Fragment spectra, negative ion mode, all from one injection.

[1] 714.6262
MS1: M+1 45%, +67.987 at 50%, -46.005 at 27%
668.6190 999 C41H82NO5- loss of CH2O2
238.9312 71
383.3531 70 C24H47O3-
219.1051 65
102.9548 62
531.3015 61
256.1252 58
97.9238 55
359.2968 54
156.9898 53
Annotation: The ion is C42H84NO7-. (p = 1.00). Retention 754 s. CE 25.

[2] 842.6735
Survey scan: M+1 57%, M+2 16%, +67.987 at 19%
634.6151 999 C41H80NO3-
796.6682 790 C47H90NO8- loss of CH2O2
89.0229 455
101.0230 384
113.0230 227
119.0337 219
353.3420 86 C23H45O2-
179.0555 65 C6H11O6-
263.2370 49 C18H31O-
378.3693 45
832.1148 44
431.3939 40
143.0345 39
87.0069 38
Annotation: The ion is C48H92NO10-. (p = 0.99). Retention 755 s. CE 25.

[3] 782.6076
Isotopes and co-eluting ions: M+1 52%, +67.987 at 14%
335.2956 999 C22H39O2-
782.6055 272 C45H85NO7P- precursor
337.3102 114 C22H41O2-
464.3133 82 C23H47NO6P-
722.9894 73
735.9731 68
102.9554 68
371.3190 66
Annotation: C45H85NO7P-; most likely C45H86NO7P as [M-H]-. No structure assigned. Likely class: Glycerophospholipids. (p = 0.97). Retention 763 s. CE 25.

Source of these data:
Acquired on: Thermo Q Exactive Orbitrap
Sample metadata: method: negative ion mode; run type: pooled QC; material: Renal cancer cells (RCC4); chromatography: Reversed phase; ACQUITY UPLC CSH C18 (150 x 2.1mm,1.7um); sample source: Renal cancer cells (RCC4) Factor Value[Ion
Dataset: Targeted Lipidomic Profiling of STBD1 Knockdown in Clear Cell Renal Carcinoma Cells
